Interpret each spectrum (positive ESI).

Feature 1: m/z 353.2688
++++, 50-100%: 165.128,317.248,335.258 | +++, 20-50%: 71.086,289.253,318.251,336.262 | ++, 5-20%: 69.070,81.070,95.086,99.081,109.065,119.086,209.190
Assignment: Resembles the [M+H]+ spectrum of FA 18:2;O (m/z 297.2424); the precursor differs by +C3H4O. Formula C21H36O4, [M+H]+. The formula is firmer than the structure. Elutes at 345 s.
Peak formulas, by exact mass: 69.070 = C5H9+; 71.086 = C5H11+; 81.070 = C6H9+; 95.086 = C7H11+; 99.081 = C6H11O+; 119.086 = C9H11+; 165.128 = C11H17O+; 289.253 = C20H33O+ (CH2O2 + H2O lost); 317.248 = C21H33O2+ (2 H2O lost); 335.258 = C21H35O3+ (H2O lost)

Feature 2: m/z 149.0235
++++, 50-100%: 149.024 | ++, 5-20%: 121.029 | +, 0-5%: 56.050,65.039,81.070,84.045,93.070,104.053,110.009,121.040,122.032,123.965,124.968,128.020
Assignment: Ion formula C8H5O3+; adduct and structure open. May be an in-source fragment. Estimated probability 1.00. Elutes at 344 s.
Peak formulas, by exact mass: 65.039 = C5H5+ (C3O3 lost); 121.029 = C7H5O2+ (CO lost); 149.024 = C8H5O3+ (precursor)

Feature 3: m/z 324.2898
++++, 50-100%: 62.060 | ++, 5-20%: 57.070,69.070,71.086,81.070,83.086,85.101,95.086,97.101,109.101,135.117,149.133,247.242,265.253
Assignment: Fragments are those of a N-acylethanolamine. Mass fits NAE 18:2, C20H37NO2, as [M+H]+. The chain is known only by its carbons and double bonds. Elutes at 355 s.
Peak formulas, by exact mass: 57.070 = C4H9+; 62.060 = C2H8NO+; 69.070 = C5H9+; 71.086 = C5H11+; 81.070 = C6H9+; 83.086 = C6H11+; 85.101 = C6H13+; 95.086 = C7H11+; 97.101 = C7H13+; 109.101 = C8H13+; 135.117 = C10H15+; 149.133 = C11H17+; 247.242 = C18H31+ (C2H7NO2 lost); 265.253 = C18H33O+ (C2H5NO lost)

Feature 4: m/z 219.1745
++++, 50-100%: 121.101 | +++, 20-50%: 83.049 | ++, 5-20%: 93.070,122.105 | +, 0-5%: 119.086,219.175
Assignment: Ion formula C15H23O+; adduct and structure open. Likely class: Prenol lipids. Estimated probability 1.00. Elutes at 354 s.
Peak formulas, by exact mass: 83.049 = C5H7O+; 93.070 = C7H9+; 121.101 = C9H13+ (C6H10O lost); 219.175 = C15H23O+ (precursor)

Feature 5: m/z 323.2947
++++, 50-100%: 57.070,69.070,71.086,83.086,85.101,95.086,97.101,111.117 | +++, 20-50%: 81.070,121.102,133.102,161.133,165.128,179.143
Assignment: Ion formula C21H39O2+; adduct and structure open. Estimated probability 1.00. Elutes at 359 s.
Peak formulas, by exact mass: 57.070 = C4H9+; 69.070 = C5H9+; 71.086 = C5H11+; 81.070 = C6H9+; 83.086 = C6H11+; 85.101 = C6H13+; 95.086 = C7H11+; 97.101 = C7H13+; 111.117 = C8H15+; 121.102 = C9H13+; 133.102 = C10H13+; 161.133 = C12H17+; 165.128 = C11H17O+; 179.143 = C12H19O+

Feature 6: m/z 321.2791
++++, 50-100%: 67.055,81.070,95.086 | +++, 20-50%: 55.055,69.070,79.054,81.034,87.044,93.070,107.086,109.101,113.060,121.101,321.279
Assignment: Ion formula C21H37O2+; adduct and structure open. Estimated probability 1.00. Elutes at 372 s.
Peak formulas, by exact mass: 55.055 = C4H7+; 67.055 = C5H7+; 69.070 = C5H9+; 79.054 = C6H7+; 81.034 = C5H5O+; 81.070 = C6H9+; 87.044 = C4H7O2+; 93.070 = C7H9+; 95.086 = C7H11+; 107.086 = C8H11+; 109.101 = C8H13+; 113.060 = C6H9O2+; 121.101 = C9H13+; 321.279 = C21H37O2+ (precursor)

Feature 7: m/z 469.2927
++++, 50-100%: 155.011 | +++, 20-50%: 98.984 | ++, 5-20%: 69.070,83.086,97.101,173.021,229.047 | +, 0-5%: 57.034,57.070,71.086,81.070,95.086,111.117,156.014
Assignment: [M+H]+ of LPG O-16:1, C22H45O8P. Estimated probability 0.93. Elutes at 342 s.
Peak formulas, by exact mass: 57.034 = C3H5O+; 57.070 = C4H9+; 69.070 = C5H9+; 71.086 = C5H11+; 83.086 = C6H11+; 97.101 = C7H13+; 98.984 = H4O4P+; 155.011 = C3H8O5P+; 173.021 = C3H10O6P+; 229.047 = C6H14O7P+

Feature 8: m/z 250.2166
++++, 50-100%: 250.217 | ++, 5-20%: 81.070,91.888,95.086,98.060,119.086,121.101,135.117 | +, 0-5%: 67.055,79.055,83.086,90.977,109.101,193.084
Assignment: Ion formula C16H28NO+; adduct and structure open. Estimated probability 0.93. Elutes at 346 s.
Candidates for C16H29NO2 [M+H-H2O]+, with the chance of each: N-(2-hydroxy-2-methylpropyl)dodeca-2,4-dienamide, CCCCCCCC=CC=CC(=O)NCC(C)(C)O, p=0.04; something else, p=0.96
Peak formulas, by exact mass: 67.055 = C5H7+; 79.055 = C6H7+; 81.070 = C6H9+; 83.086 = C6H11+; 95.086 = C7H11+; 98.060 = C5H8NO+; 109.101 = C8H13+; 119.086 = C9H11+; 121.101 = C9H13+; 135.117 = C10H15+; 250.217 = C16H28NO+ (precursor)

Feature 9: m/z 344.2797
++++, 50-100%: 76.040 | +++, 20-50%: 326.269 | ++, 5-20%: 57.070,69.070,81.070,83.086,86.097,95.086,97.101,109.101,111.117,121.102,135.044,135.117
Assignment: Ion formula C19H38NO4+; adduct and structure open. Likely class: Carboxylic acids and derivatives. Estimated probability 1.00. Elutes at 345 s.
Peak formulas, by exact mass: 57.070 = C4H9+; 69.070 = C5H9+; 76.040 = C2H6NO2+; 81.070 = C6H9+; 83.086 = C6H11+; 86.097 = C5H12N+; 95.086 = C7H11+; 97.101 = C7H13+; 109.101 = C8H13+; 111.117 = C8H15+; 121.102 = C9H13+; 135.044 = C8H7O2+; 135.117 = C10H15+; 326.269 = C19H36NO3+ (H2O lost)

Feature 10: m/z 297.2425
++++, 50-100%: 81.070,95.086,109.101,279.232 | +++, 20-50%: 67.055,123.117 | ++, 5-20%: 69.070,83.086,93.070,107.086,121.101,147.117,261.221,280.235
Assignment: Ion formula C18H33O3+; adduct and structure open. Estimated probability 1.00. Elutes at 346 s.
Peak formulas, by exact mass: 67.055 = C5H7+; 69.070 = C5H9+; 81.070 = C6H9+; 83.086 = C6H11+; 93.070 = C7H9+; 95.086 = C7H11+; 107.086 = C8H11+; 109.101 = C8H13+; 121.101 = C9H13+; 123.117 = C9H15+; 147.117 = C11H15+; 261.221 = C18H29O+ (2 H2O lost); 279.232 = C18H31O2+ (H2O lost)

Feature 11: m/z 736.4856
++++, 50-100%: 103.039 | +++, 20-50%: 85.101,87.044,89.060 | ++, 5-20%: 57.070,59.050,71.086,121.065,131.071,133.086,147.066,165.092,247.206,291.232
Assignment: Ion C37H70NO13+, likely [M+NH4]+ of C37H66O13; structure open. Likely class: Phenol ethers. Estimated probability 0.99. Elutes at 347 s.
Candidates for C37H66O13 [M+NH4]+, with the chance of each: CCCCCCCCCc1ccc(OCCOCCOCCOCCOCCOCCOCCOCCOCCOCCOCC(=O)O)cc1, p=0.45; CCC(C)CCC(CC)c1ccc(OCCOCCOCCOCCOCCOCCOCCOCCOCCOCCOCC(=O)O)cc1, p=0.07; something else, p=0.48
Peak formulas, by exact mass: 57.070 = C4H9+; 59.050 = C3H7O+; 71.086 = C5H11+; 85.101 = C6H13+; 87.044 = C4H7O2+; 89.060 = C4H9O2+; 103.039 = C4H7O3+; 121.065 = C8H9O+; 131.071 = C6H11O3+; 133.086 = C6H13O3+; 147.066 = C6H11O4+; 165.092 = C10H13O2+; 247.206 = C17H27O+; 291.232 = C19H31O2+

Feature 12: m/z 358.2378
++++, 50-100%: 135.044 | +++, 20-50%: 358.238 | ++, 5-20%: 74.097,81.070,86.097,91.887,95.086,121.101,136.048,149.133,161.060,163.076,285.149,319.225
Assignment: Ion C22H32NO3+, likely [M+H]+ of C22H31NO3; structure open. Likely class: Benzodioxoles. Estimated probability 0.95. Elutes at 349 s.
Candidates for C22H31NO3 [M+H]+, with the chance of each: CC(C)CNC(=O)C=CCCCCCCC=Cc1ccc2c(c1)OCO2, p=0.44; 11-(1,3-benzodioxol-5-yl)-N-butan-2-ylundeca-2,10-dienamide, CCC(C)NC(=O)C=CCCCCCCC=Cc1ccc2c(c1)OCO2, p=0.03; something else, p=0.53
Peak formulas, by exact mass: 74.097 = C4H12N+; 81.070 = C6H9+; 86.097 = C5H12N+; 95.086 = C7H11+; 121.101 = C9H13+; 135.044 = C8H7O2+; 149.133 = C11H17+; 161.060 = C10H9O2+; 163.076 = C10H11O2+; 285.149 = C18H21O3+ (C4H11N lost); 358.238 = C22H32NO3+ (precursor)

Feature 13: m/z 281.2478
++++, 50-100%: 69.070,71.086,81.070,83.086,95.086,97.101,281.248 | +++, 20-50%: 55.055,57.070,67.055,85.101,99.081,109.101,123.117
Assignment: Ion formula C18H33O2+; adduct and structure open. Likely class: Fatty Acyls. Estimated probability 1.00. Elutes at 360 s.
Peak formulas, by exact mass: 55.055 = C4H7+; 57.070 = C4H9+; 67.055 = C5H7+; 69.070 = C5H9+; 71.086 = C5H11+; 81.070 = C6H9+; 83.086 = C6H11+; 85.101 = C6H13+; 95.086 = C7H11+; 97.101 = C7H13+; 99.081 = C6H11O+; 109.101 = C8H13+; 123.117 = C9H15+; 281.248 = C18H33O2+ (precursor)

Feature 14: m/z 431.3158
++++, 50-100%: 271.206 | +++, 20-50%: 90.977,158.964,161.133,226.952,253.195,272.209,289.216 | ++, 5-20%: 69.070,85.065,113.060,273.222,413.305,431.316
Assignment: Ion C27H43O4+, likely [M+H]+ of C27H42O4; structure open. Likely class: Steroids and steroid derivatives. Estimated probability 0.95. Elutes at 357 s.
Peak formulas, by exact mass: 69.070 = C5H9+; 85.065 = C5H9O+; 113.060 = C6H9O2+; 161.133 = C12H17+; 253.195 = C19H25+; 271.206 = C19H27O+; 273.222 = C19H29O+; 289.216 = C19H29O2+; 413.305 = C27H41O3+ (H2O lost); 431.316 = C27H43O4+ (precursor)

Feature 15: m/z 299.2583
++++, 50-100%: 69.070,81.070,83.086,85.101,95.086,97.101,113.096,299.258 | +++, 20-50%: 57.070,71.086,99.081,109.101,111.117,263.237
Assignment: Ion formula C18H35O3+; adduct and structure open. Estimated probability 1.00. Elutes at 360 s.
Peak formulas, by exact mass: 57.070 = C4H9+; 69.070 = C5H9+; 71.086 = C5H11+; 81.070 = C6H9+; 83.086 = C6H11+; 85.101 = C6H13+; 95.086 = C7H11+; 97.101 = C7H13+; 99.081 = C6H11O+; 109.101 = C8H13+; 111.117 = C8H15+; 113.096 = C7H13O+; 263.237 = C18H31O+ (2 H2O lost); 299.258 = C18H35O3+ (precursor)

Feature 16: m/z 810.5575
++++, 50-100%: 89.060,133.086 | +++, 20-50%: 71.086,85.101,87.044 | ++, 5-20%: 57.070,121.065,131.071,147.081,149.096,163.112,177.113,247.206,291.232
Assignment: Ion C41H80NO14+, likely [M+NH4]+ of C41H76O14; structure open. Likely class: Phenol ethers. Estimated probability 0.92. Elutes at 342 s.
Candidates for C41H76O14 [M+NH4]+, with the chance of each: CCCCCCCCCc1ccc(OCCOCCOCCOCCOCCOCCOCCOCCOCCOCCOCCOCCOCCO)cc1, p=0.46; CCCCCCC(C)(C)c1ccc(OCCOCCOCCOCCOCCOCCOCCOCCOCCOCCOCCOCCOCCO)cc1, p=0.07; CCC(C)CCC(CC)c1ccc(OCCOCCOCCOCCOCCOCCOCCOCCOCCOCCOCCOCCOCCO)cc1, p=0.05; CCCCCC(C)(CC)c1ccc(OCCOCCOCCOCCOCCOCCOCCOCCOCCOCCOCCOCCOCCO)cc1, p=0.04; something else, p=0.38
Peak formulas, by exact mass: 57.070 = C4H9+; 71.086 = C5H11+; 85.101 = C6H13+; 87.044 = C4H7O2+; 89.060 = C4H9O2+; 121.065 = C8H9O+; 131.071 = C6H11O3+; 133.086 = C6H13O3+; 147.081 = C10H11O+; 149.096 = C10H13O+; 163.112 = C11H15O+; 177.113 = C8H17O4+; 247.206 = C17H27O+; 291.232 = C19H31O2+

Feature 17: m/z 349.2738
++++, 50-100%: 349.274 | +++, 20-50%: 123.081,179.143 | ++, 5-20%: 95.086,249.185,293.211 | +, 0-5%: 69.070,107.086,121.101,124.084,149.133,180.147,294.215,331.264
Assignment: Ion formula C22H37O3+; adduct and structure open. Estimated probability 0.98. Elutes at 357 s.
Peak formulas, by exact mass: 69.070 = C5H9+; 95.086 = C7H11+; 107.086 = C8H11+; 121.101 = C9H13+; 123.081 = C8H11O+; 149.133 = C11H17+; 179.143 = C12H19O+; 249.185 = C16H25O2+; 293.211 = C18H29O3+ (C4H8 lost); 331.264 = C22H35O2+ (H2O lost); 349.274 = C22H37O3+ (precursor)

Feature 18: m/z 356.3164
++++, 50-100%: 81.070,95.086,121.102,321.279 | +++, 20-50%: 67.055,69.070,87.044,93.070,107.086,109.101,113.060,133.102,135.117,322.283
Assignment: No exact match. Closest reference: MG 18:2 ([M+NH4]+ 372.3108), shifted by -15.9949 (-O). Ion C21H42NO3+, neutral C21H38O3. The scaffold is a hypothesis. Elutes at 373 s.
Peak formulas, by exact mass: 67.055 = C5H7+; 69.070 = C5H9+; 81.070 = C6H9+; 93.070 = C7H9+; 95.086 = C7H11+; 107.086 = C8H11+; 109.101 = C8H13+; 121.102 = C9H13+; 133.102 = C10H13+; 135.117 = C10H15+; 321.279 = C21H37O2+ (H2O + NH3 lost)

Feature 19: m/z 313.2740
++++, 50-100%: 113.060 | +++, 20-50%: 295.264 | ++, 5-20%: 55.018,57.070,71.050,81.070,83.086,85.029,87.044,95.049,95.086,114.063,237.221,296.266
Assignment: Ion formula C19H37O3+; adduct and structure open. Estimated probability 0.99. Elutes at 375 s.
Peak formulas, by exact mass: 55.018 = C3H3O+; 57.070 = C4H9+; 71.050 = C4H7O+; 81.070 = C6H9+; 83.086 = C6H11+; 85.029 = C4H5O2+; 87.044 = C4H7O2+; 95.049 = C6H7O+; 95.086 = C7H11+; 113.060 = C6H9O2+; 237.221 = C16H29O+ (C3H8O2 lost); 295.264 = C19H35O2+ (H2O lost)

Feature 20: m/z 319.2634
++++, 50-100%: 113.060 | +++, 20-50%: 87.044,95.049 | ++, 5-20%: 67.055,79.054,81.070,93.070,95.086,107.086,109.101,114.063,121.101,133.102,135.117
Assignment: Ion formula C21H35O2+; adduct and structure open. Estimated probability 1.00. Elutes at 359 s.
Peak formulas, by exact mass: 67.055 = C5H7+; 79.054 = C6H7+; 81.070 = C6H9+; 87.044 = C4H7O2+; 93.070 = C7H9+; 95.049 = C6H7O+; 95.086 = C7H11+; 107.086 = C8H11+; 109.101 = C8H13+; 113.060 = C6H9O2+; 121.101 = C9H13+; 133.102 = C10H13+; 135.117 = C10H15+

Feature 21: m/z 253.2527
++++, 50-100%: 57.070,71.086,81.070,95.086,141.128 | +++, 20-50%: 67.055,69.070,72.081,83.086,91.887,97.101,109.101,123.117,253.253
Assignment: Ion formula C17H33O+; adduct and structure open. Likely class: Fatty Acyls. Estimated probability 1.00. Elutes at 366 s.
Peak formulas, by exact mass: 57.070 = C4H9+; 67.055 = C5H7+; 69.070 = C5H9+; 71.086 = C5H11+; 81.070 = C6H9+; 83.086 = C6H11+; 95.086 = C7H11+; 97.101 = C7H13+; 109.101 = C8H13+; 123.117 = C9H15+; 141.128 = C9H17O+; 253.253 = C17H33O+ (precursor)

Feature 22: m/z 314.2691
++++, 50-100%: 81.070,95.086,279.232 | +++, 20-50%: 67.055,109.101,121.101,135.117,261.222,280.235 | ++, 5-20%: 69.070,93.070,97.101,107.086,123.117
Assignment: Ion formula C18H36NO3+; adduct and structure open. Estimated probability 1.00. Elutes at 347 s.
Peak formulas, by exact mass: 67.055 = C5H7+; 69.070 = C5H9+; 81.070 = C6H9+; 93.070 = C7H9+; 95.086 = C7H11+; 97.101 = C7H13+; 107.086 = C8H11+; 109.101 = C8H13+; 121.101 = C9H13+; 123.117 = C9H15+; 135.117 = C10H15+; 261.222 = C18H29O+ (2 H2O + NH3 lost); 279.232 = C18H31O2+ (H2O + NH3 lost)

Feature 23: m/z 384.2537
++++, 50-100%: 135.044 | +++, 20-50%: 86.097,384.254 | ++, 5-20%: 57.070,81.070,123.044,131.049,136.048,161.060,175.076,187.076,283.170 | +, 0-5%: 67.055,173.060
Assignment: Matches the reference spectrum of guineensine. Formula C24H33NO3, ion [M+H]+, structure O1COc2ccc(C=CCCCCCCC=CC=CC(=O)NCC(C)C)cc21. Chain isomers are possible. Class: Benzodioxoles. Elutes at 370 s.
Peak formulas, by exact mass: 57.070 = C4H9+; 67.055 = C5H7+; 81.070 = C6H9+; 86.097 = C5H12N+; 123.044 = C7H7O2+; 131.049 = C9H7O+; 135.044 = C8H7O2+; 161.060 = C10H9O2+; 173.060 = C11H9O2+; 175.076 = C11H11O2+; 187.076 = C12H11O2+; 283.170 = C19H23O2+; 384.254 = C24H34NO3+ (precursor)

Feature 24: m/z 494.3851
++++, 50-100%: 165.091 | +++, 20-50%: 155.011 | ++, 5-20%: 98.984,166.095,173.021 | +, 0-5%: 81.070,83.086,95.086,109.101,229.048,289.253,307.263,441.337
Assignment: Ion C29H52NO5+, likely [M+NH4]+ of C29H48O5; structure open. Estimated probability 0.99. Elutes at 353 s.
Candidates for C29H48O5 [M+NH4]+, with the chance of each: Cc1c(C)c2c(c(C)c1O)CCC(C)(CCCC(C)CCCC(C)(O)CCCC(C)C(=O)O)O2 (in silico), p=0.15; something else, p=0.85
Peak formulas, by exact mass: 95.086 = C7H11+; 165.091 = C10H13O2+

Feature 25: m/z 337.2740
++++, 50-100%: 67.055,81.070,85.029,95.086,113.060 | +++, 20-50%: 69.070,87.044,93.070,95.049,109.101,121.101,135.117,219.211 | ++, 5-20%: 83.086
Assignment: Ion formula C21H37O3+; adduct and structure open. Estimated probability 0.99. Elutes at 361 s.
Peak formulas, by exact mass: 67.055 = C5H7+; 69.070 = C5H9+; 81.070 = C6H9+; 83.086 = C6H11+; 85.029 = C4H5O2+; 87.044 = C4H7O2+; 93.070 = C7H9+; 95.049 = C6H7O+; 95.086 = C7H11+; 109.101 = C8H13+; 113.060 = C6H9O2+; 121.101 = C9H13+; 135.117 = C10H15+; 219.211 = C16H27+

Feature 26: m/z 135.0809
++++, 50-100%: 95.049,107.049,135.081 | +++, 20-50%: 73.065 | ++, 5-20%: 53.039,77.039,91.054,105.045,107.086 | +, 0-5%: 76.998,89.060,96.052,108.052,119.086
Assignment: Ion formula C9H11O+; adduct and structure open. Likely class: Phenol ethers. Estimated probability 1.00. Elutes at 376 s.
Peak formulas, by exact mass: 53.039 = C4H5+ (C5H6O lost); 77.039 = C6H5+ (C3H6O lost); 91.054 = C7H7+ (C2H4O lost); 95.049 = C6H7O+ (C3H4 lost); 107.049 = C7H7O+ (C2H4 lost); 107.086 = C8H11+ (CO lost); 135.081 = C9H11O+ (precursor)

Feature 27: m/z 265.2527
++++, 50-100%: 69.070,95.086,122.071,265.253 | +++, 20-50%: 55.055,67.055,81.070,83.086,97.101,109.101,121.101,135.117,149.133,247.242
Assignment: Ion formula C18H33O+; adduct and structure open. Likely class: Fatty Acyls. Estimated probability 1.00. Elutes at 355 s.
Peak formulas, by exact mass: 55.055 = C4H7+; 67.055 = C5H7+; 69.070 = C5H9+; 81.070 = C6H9+; 83.086 = C6H11+; 95.086 = C7H11+; 97.101 = C7H13+; 109.101 = C8H13+; 121.101 = C9H13+; 135.117 = C10H15+; 149.133 = C11H17+; 247.242 = C18H31+ (H2O lost); 265.253 = C18H33O+ (precursor)

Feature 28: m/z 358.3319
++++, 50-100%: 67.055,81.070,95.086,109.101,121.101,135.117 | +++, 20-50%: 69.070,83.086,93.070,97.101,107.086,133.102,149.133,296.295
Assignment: Ion formula C21H44NO3+; adduct and structure open. Estimated probability 0.92. Elutes at 363 s.
Peak formulas, by exact mass: 67.055 = C5H7+; 69.070 = C5H9+; 81.070 = C6H9+; 83.086 = C6H11+; 93.070 = C7H9+; 95.086 = C7H11+; 97.101 = C7H13+; 107.086 = C8H11+; 109.101 = C8H13+; 121.101 = C9H13+; 133.102 = C10H13+; 135.117 = C10H15+; 149.133 = C11H17+; 296.295 = C19H38NO+ (C2H6O2 lost)

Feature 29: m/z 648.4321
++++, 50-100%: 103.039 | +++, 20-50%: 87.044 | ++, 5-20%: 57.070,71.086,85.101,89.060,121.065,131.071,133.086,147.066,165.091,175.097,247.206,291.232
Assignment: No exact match. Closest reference: Nonoxynol-9, CCCCCCCCCc1ccc(OCCOCCOCCOCCOCCOCCOCCOCCOCCO)cc1 ([M+NH4]+ 634.4525), shifted by +13.9793 (+O -H2). Ion C33H62NO11+, neutral C33H58O11. Treat the relationship as a lead only. Elutes at 349 s.
Peak formulas, by exact mass: 57.070 = C4H9+; 71.086 = C5H11+; 85.101 = C6H13+; 87.044 = C4H7O2+; 89.060 = C4H9O2+; 103.039 = C4H7O3+; 121.065 = C8H9O+; 131.071 = C6H11O3+; 133.086 = C6H13O3+; 147.066 = C6H11O4+; 165.091 = C10H13O2+; 175.097 = C8H15O4+; 247.206 = C17H27O+; 291.232 = C19H31O2+

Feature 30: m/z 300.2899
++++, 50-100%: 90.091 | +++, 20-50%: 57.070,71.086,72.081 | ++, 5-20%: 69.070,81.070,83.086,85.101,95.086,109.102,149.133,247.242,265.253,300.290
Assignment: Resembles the [M+H]+ spectrum of FA 18:1 (m/z 283.2632); the precursor differs by +H3N. Ion formula C18H38NO2+. The formula is firmer than the structure. Elutes at 354 s.
Peak formulas, by exact mass: 57.070 = C4H9+; 69.070 = C5H9+; 71.086 = C5H11+; 72.081 = C4H10N+; 81.070 = C6H9+; 83.086 = C6H11+; 85.101 = C6H13+; 90.091 = C4H12NO+; 95.086 = C7H11+; 109.102 = C8H13+; 149.133 = C11H17+; 247.242 = C18H31+ (2 H2O + NH3 lost); 265.253 = C18H33O+ (H2O + NH3 lost); 300.290 = C18H38NO2+ (precursor)

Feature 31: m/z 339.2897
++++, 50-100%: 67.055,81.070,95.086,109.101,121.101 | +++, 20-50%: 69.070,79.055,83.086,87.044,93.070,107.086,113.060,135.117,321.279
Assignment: Ion formula C21H39O3+; adduct and structure open. Estimated probability 1.00. Elutes at 373 s.
Peak formulas, by exact mass: 67.055 = C5H7+; 69.070 = C5H9+; 79.055 = C6H7+; 81.070 = C6H9+; 83.086 = C6H11+; 87.044 = C4H7O2+; 93.070 = C7H9+; 95.086 = C7H11+; 107.086 = C8H11+; 109.101 = C8H13+; 113.060 = C6H9O2+; 121.101 = C9H13+; 135.117 = C10H15+; 321.279 = C21H37O2+ (H2O lost)

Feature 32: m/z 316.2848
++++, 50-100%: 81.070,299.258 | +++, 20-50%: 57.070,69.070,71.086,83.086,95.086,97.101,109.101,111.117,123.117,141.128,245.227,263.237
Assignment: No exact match. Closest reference: Neodihydroprotolichesterinic acid, CC1C(=O)OC(CCCCCCCCCC(C)(C)C)C1C(=O)O ([M+NH4]+ 344.2795), shifted by -27.9949 (-CO). Ion C18H38NO3+, neutral C18H34O3. The scaffold is a hypothesis. Elutes at 365 s.
Peak formulas, by exact mass: 57.070 = C4H9+; 69.070 = C5H9+; 71.086 = C5H11+; 81.070 = C6H9+; 83.086 = C6H11+; 95.086 = C7H11+; 97.101 = C7H13+; 109.101 = C8H13+; 111.117 = C8H15+; 123.117 = C9H15+; 245.227 = C18H29+ (H9NO3 lost); 263.237 = C18H31O+ (2 H2O + NH3 lost); 299.258 = C18H35O3+ (NH3 lost)

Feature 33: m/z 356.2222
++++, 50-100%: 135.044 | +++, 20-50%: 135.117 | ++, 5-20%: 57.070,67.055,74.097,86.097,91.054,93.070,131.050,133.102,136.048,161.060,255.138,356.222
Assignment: Ion formula C22H30NO3+; adduct and structure open. Likely class: Benzodioxoles. Estimated probability 1.00. Elutes at 341 s.
Peak formulas, by exact mass: 57.070 = C4H9+; 67.055 = C5H7+; 74.097 = C4H12N+; 86.097 = C5H12N+; 91.054 = C7H7+; 93.070 = C7H9+; 131.050 = C9H7O+; 133.102 = C10H13+; 135.044 = C8H7O2+; 135.117 = C10H15+; 161.060 = C10H9O2+; 255.138 = C17H19O2+; 356.222 = C22H30NO3+ (precursor)

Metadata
Source: Homo sapiens
Instrument: Q Exactive
Preparation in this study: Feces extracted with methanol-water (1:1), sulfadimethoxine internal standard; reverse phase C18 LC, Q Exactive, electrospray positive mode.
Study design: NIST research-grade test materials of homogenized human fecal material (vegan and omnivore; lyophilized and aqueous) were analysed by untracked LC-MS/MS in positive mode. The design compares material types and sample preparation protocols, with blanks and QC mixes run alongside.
This injection: treatment: vegan diet; material: feces; material form: aqueous; method: Q Exactive, C18 reverse phase, positive mode; extract: methanol-water (1:1)
Data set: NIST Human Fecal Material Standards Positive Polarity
